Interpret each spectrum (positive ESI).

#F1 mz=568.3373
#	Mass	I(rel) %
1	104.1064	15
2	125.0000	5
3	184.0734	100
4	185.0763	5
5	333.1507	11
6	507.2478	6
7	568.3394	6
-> Fragments are those of a lysophosphatidylcholine. Mass fits LPC 22:6, C30H50NO7P, as [M+H]+. Retention time: 7.0 min.
Peak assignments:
568.3394 C30H51NO7P+ (precursor)
184.0734 C5H15NO4P+
125.0000 C2H6O4P+
104.1064 C5H14NO+

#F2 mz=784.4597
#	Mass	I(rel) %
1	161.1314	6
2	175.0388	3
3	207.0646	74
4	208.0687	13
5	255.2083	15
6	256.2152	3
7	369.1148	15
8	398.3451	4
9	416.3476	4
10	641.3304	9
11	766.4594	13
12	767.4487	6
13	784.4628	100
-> The ion is C44H66NO11+. Retention time: 3.5 min.
Peak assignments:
784.4628 C44H66NO11+ (precursor)
641.3304 C36H49O10+ (loss of C8H17NO)
369.1148 C17H21O9+
207.0646 C11H11O4+
175.0388 C10H7O3+
161.1314 C12H17+

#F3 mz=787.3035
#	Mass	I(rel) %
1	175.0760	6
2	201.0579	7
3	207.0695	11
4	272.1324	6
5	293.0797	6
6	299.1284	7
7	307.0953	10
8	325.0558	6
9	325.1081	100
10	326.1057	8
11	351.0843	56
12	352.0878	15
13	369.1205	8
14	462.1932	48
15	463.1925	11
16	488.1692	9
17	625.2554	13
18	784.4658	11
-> C42H47N2O13+; most likely C42H46N2O13 as [M+H]+. No structure assigned. Likely class: 2-arylbenzofuran flavonoids. Retention time: 3.6 min.
Peak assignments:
488.1692 C28H26NO7+
369.1205 C23H17N2O3+
351.0843 C20H15O6+
326.1057 C11H20NO10+
325.0558 C14H13O9+
307.0953 C19H15O4+
299.1284 C18H19O4+
293.0797 C18H13O4+
272.1324 C9H22NO8+
175.0760 C11H11O2+

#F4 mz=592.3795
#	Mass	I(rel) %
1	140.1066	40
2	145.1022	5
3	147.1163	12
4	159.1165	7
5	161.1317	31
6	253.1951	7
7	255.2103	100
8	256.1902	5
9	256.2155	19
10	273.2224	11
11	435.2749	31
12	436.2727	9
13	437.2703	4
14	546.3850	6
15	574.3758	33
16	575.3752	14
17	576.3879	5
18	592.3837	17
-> C33H54NO8+; most likely C33H53NO8 as [M+H]+. No structure assigned. Likely class: Steroids and steroid derivatives. Retention time: 2.9 min.
Possible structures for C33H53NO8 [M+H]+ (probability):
11% CC1CNC2(OC3CC4C5CCC6CC(OC7OC(CO)C(O)C(O)C7O)CCC6(C)C5CCC4(C)C3C2C)C(=O)C1 (in silico)
4% CC1CN=C(C(C)C2CCC3C4CC(O)C5CC(OC6OC(CO)C(O)C(O)C6O)CCC5(C)C4CCC23C)CC1=O (in silico)
85% something else
Peak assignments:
592.3837 C33H54NO8+ (precursor)
574.3758 C33H52NO7+ (loss of H2O)
435.2749 C25H39O6+ (loss of C8H15NO2)
273.2224 C19H29O+
256.1902 C14H26NO3+
255.2103 C19H27+
253.1951 C19H25+
161.1317 C12H17+
159.1165 C12H15+
147.1163 C11H15+
140.1066 C8H14NO+

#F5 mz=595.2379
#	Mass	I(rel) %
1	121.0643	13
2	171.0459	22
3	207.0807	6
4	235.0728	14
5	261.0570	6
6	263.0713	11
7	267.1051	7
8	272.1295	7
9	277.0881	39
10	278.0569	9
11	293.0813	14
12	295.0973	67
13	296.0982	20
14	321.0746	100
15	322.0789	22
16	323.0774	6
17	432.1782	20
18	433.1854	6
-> C35H35N2O7+; most likely C35H34N2O7 as [M+H]+. No structure assigned. Likely class: 2-arylbenzofuran flavonoids. Retention time: 4.7 min.
Possible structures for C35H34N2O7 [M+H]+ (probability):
30% COc1cc(C2Oc3ccc(C=CC(=O)NCCc4ccc(O)cc4)cc3C2C(=O)NCCc2ccc(O)cc2)ccc1O
70% something else
Peak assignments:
432.1782 C26H26NO5+ (loss of C9H9NO2)
321.0746 C19H13O5+
295.0973 C18H15O4+
293.0813 C18H13O4+
277.0881 C21H11N+•
263.0713 C17H11O3+
207.0807 C15H11O+
121.0643 C8H9O+

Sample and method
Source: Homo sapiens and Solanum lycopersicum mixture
Instrument: maXis
Preparation in this study: Extraction in 70/30 MeOH/water, Oasis HLB SPE, resuspension with amitriptyline internal standard. UHPLC on Kinetex C18 or C18 polar columns, Maxis II qTOF, positive mode, triplicate injections.
Extract: 70/30 methanol/water, SPE Oasis HLB
Material: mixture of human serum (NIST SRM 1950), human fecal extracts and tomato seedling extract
Serum percent: 25
Data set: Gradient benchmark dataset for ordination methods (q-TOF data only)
